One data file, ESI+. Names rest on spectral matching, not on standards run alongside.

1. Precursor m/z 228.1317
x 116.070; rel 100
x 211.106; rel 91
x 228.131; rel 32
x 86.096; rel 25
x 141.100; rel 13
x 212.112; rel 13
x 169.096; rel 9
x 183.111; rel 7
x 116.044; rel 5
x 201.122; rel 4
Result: Composition C10H18N3O3+; not identified further. Likely class: Carboxylic acids and derivatives. tR 61 s.
Peaks:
  m/z 86.096 C5H12N+
  m/z 116.044 C3H6N3O2+
  m/z 116.070 C5H10NO2+
  m/z 141.100 C7H13N2O+
  m/z 169.096 C8H13N2O2+
  m/z 183.111 C9H15N2O2+
  m/z 201.122 C9H17N2O3+
  m/z 211.106 C10H15N2O3+
  m/z 228.131 precursor
Candidates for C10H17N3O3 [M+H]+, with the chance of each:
  CC(C)CC1NC(=O)C(CC(N)=O)NC1=O: 17%
  Cordycedipeptide A, CCC(C)C1NC(=O)C(CC(N)=O)NC1=O: 15%
  other: 68%

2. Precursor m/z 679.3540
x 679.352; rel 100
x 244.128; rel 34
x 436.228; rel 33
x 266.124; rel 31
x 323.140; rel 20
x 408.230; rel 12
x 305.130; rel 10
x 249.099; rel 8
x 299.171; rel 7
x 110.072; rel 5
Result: Likely formula C29H46N10O9 ([M+H]+, ion C29H47N10O9+). Likely class: Polypeptides. tR 69 s.
Candidates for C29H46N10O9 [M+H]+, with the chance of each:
  CC(C)CC(NC(=O)CNC(=O)C(CCC(N)=O)NC(=O)C(N)Cc1cnc[nH]1)C(=O)N1CCCC1C(=O)NC(CCC(N)=O)C(=O)O: 46%
  CCC(C)C(NC(=O)CNC(=O)C(CCC(N)=O)NC(=O)C(N)Cc1cnc[nH]1)C(=O)N1CCCC1C(=O)NC(CCC(N)=O)C(=O)O (in silico): 5%
  other: 49%

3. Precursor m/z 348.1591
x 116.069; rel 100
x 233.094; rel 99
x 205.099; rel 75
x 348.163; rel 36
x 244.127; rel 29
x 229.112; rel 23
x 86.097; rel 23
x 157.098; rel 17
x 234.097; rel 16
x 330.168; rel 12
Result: Likely formula C14H25N3O5S ([M+H]+, ion C14H26N3O5S+). Likely class: Carboxylic acids and derivatives. tR 79 s.
Peaks:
  m/z 86.097 C5H12N+
  m/z 116.069 C5H10NO2+
  m/z 157.098 C7H13N2O2+
  m/z 244.127 C10H18N3O4+
Candidates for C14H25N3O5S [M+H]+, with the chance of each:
  Thr-Met-Pro, CSCCC(NC(=O)C(N)C(C)O)C(=O)N1CCCC1C(=O)O: 43%
  other: 57%

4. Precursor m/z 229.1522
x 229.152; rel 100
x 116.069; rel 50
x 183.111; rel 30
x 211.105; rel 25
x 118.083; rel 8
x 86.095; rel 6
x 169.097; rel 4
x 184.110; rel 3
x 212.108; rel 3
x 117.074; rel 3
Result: Likely formula C11H20N2O3 ([M+H]+, ion C11H21N2O3+). Likely class: Carboxylic acids and derivatives. tR 86 s.
Peaks:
  m/z 86.095 C5H12N+
  m/z 116.069 C5H10NO2+
  m/z 169.097 C8H13N2O2+
  m/z 183.111 C9H15N2O2+
  m/z 229.152 precursor

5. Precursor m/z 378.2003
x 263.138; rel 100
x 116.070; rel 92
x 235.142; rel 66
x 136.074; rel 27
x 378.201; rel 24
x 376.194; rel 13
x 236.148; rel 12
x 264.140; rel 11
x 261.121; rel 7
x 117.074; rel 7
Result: Likely formula C19H27N3O5 ([M+H]+, ion C19H28N3O5+). Likely class: Carboxylic acids and derivatives. tR 110 s.
Peaks:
  m/z 116.070 C5H10NO2+
  m/z 136.074 C8H10NO+
  m/z 235.142 C13H19N2O2+
  m/z 261.121 C14H17N2O3+
  m/z 263.138 C14H19N2O3+
  m/z 378.201 precursor
Candidates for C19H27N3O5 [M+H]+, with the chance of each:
  Val-Tyr-Pro, CC(C)C(N)C(=O)NC(Cc1ccc(O)cc1)C(=O)N1CCCC1C(=O)O: 13%
  Tyr-Val-Pro, CC(C)C(NC(=O)C(N)Cc1ccc(O)cc1)C(=O)N1CCCC1C(=O)O: 4%
  other: 83%

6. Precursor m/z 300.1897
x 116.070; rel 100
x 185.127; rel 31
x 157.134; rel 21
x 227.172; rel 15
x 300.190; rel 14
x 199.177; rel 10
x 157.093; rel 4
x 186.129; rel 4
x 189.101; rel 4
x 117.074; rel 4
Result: Likely formula C14H25N3O4 ([M+H]+, ion C14H26N3O4+). tR 117 s.
Peaks:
  m/z 116.070 C5H10NO2+
  m/z 157.134 C8H17N2O+
  m/z 185.127 C9H17N2O2+
  m/z 189.101 C11H13N2O+
  m/z 227.172 C12H23N2O2+
  m/z 300.190 precursor
Candidates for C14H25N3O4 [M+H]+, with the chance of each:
  Leu-Ala-Pro, CC(C)CC(N)C(=O)NC(C)C(=O)N1CCCC1C(=O)O: 6%
  Ala-Ile-Pro, CCC(C)C(NC(=O)C(C)N)C(=O)N1CCCC1C(=O)O: 4%
  Ile-Ala-Pro, CCC(C)C(N)C(=O)NC(C)C(=O)N1CCCC1C(=O)O: 3%
  other: 87%

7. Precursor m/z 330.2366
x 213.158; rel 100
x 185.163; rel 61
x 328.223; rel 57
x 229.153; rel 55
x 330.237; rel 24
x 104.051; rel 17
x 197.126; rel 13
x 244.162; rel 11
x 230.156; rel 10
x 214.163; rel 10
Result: Likely formula C16H31N3O4 ([M+H]+, ion C16H32N3O4+). tR 139 s.
Peaks:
  m/z 104.051 C7H6N+
  m/z 185.163 C10H21N2O+
  m/z 213.158 C11H21N2O2+
  m/z 229.153 C11H21N2O3+
  m/z 330.237 precursor
Candidates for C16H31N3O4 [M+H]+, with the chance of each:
  Ile-Val-Val, CCC(C)C(N)C(=O)NC(C(=O)NC(C(=O)O)C(C)C)C(C)C: 18%
  Leu-Val-Val, CC(C)CC(N)C(=O)NC(C(=O)NC(C(=O)O)C(C)C)C(C)C: 4%
  other: 78%

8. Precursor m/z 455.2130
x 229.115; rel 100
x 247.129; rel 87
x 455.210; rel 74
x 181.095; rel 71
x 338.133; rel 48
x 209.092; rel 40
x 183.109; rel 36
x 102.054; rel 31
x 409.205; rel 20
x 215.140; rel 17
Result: Composition C20H31N4O8+; not identified further. tR 145 s.
Peaks:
  m/z 102.054 C4H8NO2+
  m/z 181.095 C9H13N2O2+
  m/z 183.109 C4H15N4O4+
  m/z 209.092 C10H13N2O3+
  m/z 215.140 C10H19N2O3+
  m/z 229.115 C5H17N4O6+
  m/z 247.129 C10H19N2O5+
  m/z 338.133 C15H20N3O6+
  m/z 409.205 C19H29N4O6+
  m/z 455.210 precursor

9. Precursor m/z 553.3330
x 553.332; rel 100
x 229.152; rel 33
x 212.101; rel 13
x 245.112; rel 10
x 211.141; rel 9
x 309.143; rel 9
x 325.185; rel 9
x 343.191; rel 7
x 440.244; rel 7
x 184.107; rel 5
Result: Likely formula C26H44N6O7 ([M+H]+, ion C26H45N6O7+). tR 163 s.
Peaks:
  m/z 184.107 C8H14N3O2+
  m/z 211.141 C6H19N4O4+
  m/z 229.152 C11H21N2O3+
  m/z 553.332 precursor

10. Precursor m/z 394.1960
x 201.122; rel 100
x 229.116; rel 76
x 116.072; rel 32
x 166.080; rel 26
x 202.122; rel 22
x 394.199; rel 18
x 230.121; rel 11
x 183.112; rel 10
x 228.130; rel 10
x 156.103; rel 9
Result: Likely formula C19H27N3O6 ([M+H]+, ion C19H28N3O6+). tR 168 s.
Peaks:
  m/z 116.072 C5H10NO2+
  m/z 156.103 C8H14NO2+
  m/z 166.080 C4H12N3O4+
  m/z 183.112 C9H15N2O2+
  m/z 201.122 C9H17N2O3+
  m/z 202.122 C13H16NO+
  m/z 229.116 C10H17N2O4+
  m/z 394.199 precursor
Candidates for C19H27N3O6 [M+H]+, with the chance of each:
  Asp-Ile-Phe, CCC(C)C(NC(=O)C(N)CC(=O)O)C(=O)NC(Cc1ccccc1)C(=O)O: 6%
  Asp-Leu-Phe, CC(C)CC(NC(=O)C(N)CC(=O)O)C(=O)NC(Cc1ccccc1)C(=O)O: 4%
  other: 90%

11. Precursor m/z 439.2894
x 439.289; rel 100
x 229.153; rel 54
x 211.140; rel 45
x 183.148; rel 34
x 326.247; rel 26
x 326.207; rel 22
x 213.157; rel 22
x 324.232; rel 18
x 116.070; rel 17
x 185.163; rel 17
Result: Likely formula C22H38N4O5 ([M+H]+, ion C22H39N4O5+). Likely class: Polypeptides. tR 180 s.
Peaks:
  m/z 116.070 C5H10NO2+
  m/z 183.148 C10H19N2O+
  m/z 185.163 C10H21N2O+
  m/z 211.140 C6H19N4O4+
  m/z 213.157 C11H21N2O2+
  m/z 229.153 C11H21N2O3+
  m/z 326.207 C16H28N3O4+
  m/z 439.289 precursor
Candidates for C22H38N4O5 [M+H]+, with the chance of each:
  CCC(C)C(N)C(=O)N1CCCC1C(=O)NC(CC(C)C)C(=O)N1CCCC1C(=O)O (in silico): 7%
  CC(C)CC(N)C(=O)N1CCCC1C(=O)NC(CC(C)C)C(=O)N1CCCC1C(=O)O (in silico): 6%
  CCC(C)C(NC(=O)C1CCCN1C(=O)C(N)CC(C)C)C(=O)N1CCCC1C(=O)O (in silico): 4%
  other: 83%

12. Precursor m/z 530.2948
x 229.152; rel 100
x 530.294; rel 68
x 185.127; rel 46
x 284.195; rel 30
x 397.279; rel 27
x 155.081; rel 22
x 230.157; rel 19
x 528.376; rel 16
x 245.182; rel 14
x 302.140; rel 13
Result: Likely formula C27H39N5O6 ([M+H]+, ion C27H40N5O6+). Likely class: Polypeptides. tR 199 s.
Peaks:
  m/z 155.081 C7H11N2O2+
  m/z 229.152 C11H21N2O3+
  m/z 302.140 C17H20NO4+
  m/z 530.294 precursor
Candidates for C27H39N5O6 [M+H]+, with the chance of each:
  CC(C)CC(NC(=O)C1CCCN1C(=O)C(Cc1ccccc1)NC(=O)C1CCCN1C(=O)CN)C(=O)O: 16%
  CCC(C)C(NC(=O)C1CCCN1C(=O)C(Cc1ccccc1)NC(=O)C1CCCN1C(=O)CN)C(=O)O: 13%
  other: 71%

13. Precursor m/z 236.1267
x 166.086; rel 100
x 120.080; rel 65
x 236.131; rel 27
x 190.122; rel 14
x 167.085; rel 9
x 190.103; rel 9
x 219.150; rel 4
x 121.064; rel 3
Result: Level 2: Phe-C4:0 | C13H17NO3 | [M+H]+ | CCCC(=O)NC(Cc1ccccc1)C(=O)O. tR 207 s.
Peaks:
  m/z 120.080 C8H10N+ phenylalanine immonium
  m/z 166.086 C9H12NO2+ from *NC(Cc1ccccc1)C(=O)O
  m/z 190.122 C12H16NO+

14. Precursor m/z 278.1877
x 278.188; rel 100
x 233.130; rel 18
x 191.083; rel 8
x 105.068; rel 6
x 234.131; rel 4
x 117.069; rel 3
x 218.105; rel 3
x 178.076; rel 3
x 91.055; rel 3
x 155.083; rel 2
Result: Composition C20H24N+; not identified further. Likely class: Dibenzocycloheptenes. tR 246 s.
Peaks:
  m/z 91.055 C7H7+
  m/z 105.068 C8H9+
  m/z 117.069 C9H9+
  m/z 191.083 C15H11+
  m/z 233.130 C18H17+
  m/z 278.188 precursor

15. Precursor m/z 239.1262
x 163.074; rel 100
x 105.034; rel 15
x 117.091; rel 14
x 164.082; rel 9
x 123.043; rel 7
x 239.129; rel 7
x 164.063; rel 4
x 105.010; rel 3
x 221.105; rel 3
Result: Likely formula C13H18O4 ([M+H]+, ion C13H19O4+). Likely class: Benzene and substituted derivatives. tR 247 s.
Peaks:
  m/z 105.034 C7H5O+
  m/z 117.091 C6H13O2+
  m/z 123.043 C7H7O2+
  m/z 163.074 C10H11O2+
  m/z 239.129 precursor
Candidates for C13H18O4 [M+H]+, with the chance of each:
  1-(2-hydroxypropoxy)propan-2-yl benzoate, CC(O)COCC(C)OC(=O)c1ccccc1: 30%
  3-(3-hydroxypropoxy)propyl benzoate, O=C(OCCCOCCCO)c1ccccc1: 12%
  2-(2-hydroxypropoxy)propyl benzoate, CC(O)COC(C)COC(=O)c1ccccc1: 6%
  1-(1-hydroxypropan-2-yloxy)propan-2-yl benzoate, CC(CO)OCC(C)OC(=O)c1ccccc1: 6%
  2-(1-hydroxypropan-2-yloxy)propyl benzoate, CC(CO)OC(C)COC(=O)c1ccccc1: 3%
  other: 43%

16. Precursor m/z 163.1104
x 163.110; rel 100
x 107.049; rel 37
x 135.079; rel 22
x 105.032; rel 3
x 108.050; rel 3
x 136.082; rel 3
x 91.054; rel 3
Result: Composition C11H15O+; not identified further. tR 247 s.
Peaks:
  m/z 91.054 C7H7+
  m/z 105.032 C7H5O+
  m/z 107.049 C7H7O+
  m/z 135.079 C9H11O+
  m/z 163.110 precursor
Candidates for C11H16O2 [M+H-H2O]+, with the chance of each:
  1-(4-ethoxyphenyl)propan-1-ol, CCOc1ccc(C(O)CC)cc1: 18%
  other: 82%

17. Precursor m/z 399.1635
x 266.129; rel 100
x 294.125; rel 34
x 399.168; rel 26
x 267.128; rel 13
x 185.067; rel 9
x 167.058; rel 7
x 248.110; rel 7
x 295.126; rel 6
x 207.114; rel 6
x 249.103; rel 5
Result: Likely formula C20H22N4O5 ([M+H]+, ion C20H23N4O5+). tR 258 s.
Peaks:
  m/z 167.058 C11H7N2+
  m/z 185.067 C6H9N4O3+
  m/z 249.103 C16H13N2O+
  m/z 266.129 C16H16N3O+
  m/z 294.125 C17H16N3O2+
  m/z 399.168 precursor
Candidates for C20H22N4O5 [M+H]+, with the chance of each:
  CC(C)C(NC(=O)c1cc2c(cn1)[nH]c1ccccc12)C(=O)NC(CO)C(=O)O (in silico): 22%
  other: 78%

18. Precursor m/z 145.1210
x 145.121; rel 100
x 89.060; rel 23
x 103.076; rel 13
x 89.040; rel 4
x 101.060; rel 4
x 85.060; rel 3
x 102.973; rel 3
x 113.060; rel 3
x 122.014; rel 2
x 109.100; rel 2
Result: Likely formula C8H16O2 ([M+H]+, ion C8H17O2+). Likely class: Fatty Acyls. tR 277 s.
Peaks:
  m/z 101.060 C5H9O2+
  m/z 103.076 C5H11O2+
  m/z 109.100 C8H13+
  m/z 145.121 precursor
Candidates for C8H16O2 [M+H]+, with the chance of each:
  octanoate, CCCCCCCC(=O)O: 52%
  Methyl heptanoate, CCCCCCC(=O)OC: 10%
  6-Methylheptanoic acid, CC(C)CCCCC(=O)O: 5%
  2-Methylheptanoic acid, CCCCCC(C)C(=O)O: 5%
  5-Methylheptanoic acid, CCC(C)CCCC(=O)O: 3%
  other: 25%

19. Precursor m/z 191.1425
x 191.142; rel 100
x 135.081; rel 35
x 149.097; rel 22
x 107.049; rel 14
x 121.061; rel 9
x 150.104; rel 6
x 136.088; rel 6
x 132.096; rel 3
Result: Composition C13H19O+; not identified further. tR 299 s.
Peaks:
  m/z 107.049 C7H7O+
  m/z 135.081 C9H11O+
  m/z 149.097 C10H13O+
  m/z 191.142 precursor

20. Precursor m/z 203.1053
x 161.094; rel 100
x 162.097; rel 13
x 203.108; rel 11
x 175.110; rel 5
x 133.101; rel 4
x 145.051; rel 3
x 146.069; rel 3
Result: Composition C13H15O2+; not identified further. tR 366 s.
Peaks:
  m/z 161.094 C11H13O+
  m/z 175.110 C12H15O+
  m/z 203.108 precursor

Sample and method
Organism: Staphylococcus hominis
Mass spectrometer: maXis
Study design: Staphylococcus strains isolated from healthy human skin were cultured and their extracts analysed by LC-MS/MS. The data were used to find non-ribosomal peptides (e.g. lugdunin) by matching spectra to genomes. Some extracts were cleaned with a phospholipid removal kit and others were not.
Sample: setting: healthy human skin isolate; material: bacterial culture supernatant extract; medium: Tryptic Soy Broth; extract: methanol
Title: Staphylococcus healthy skin isolates
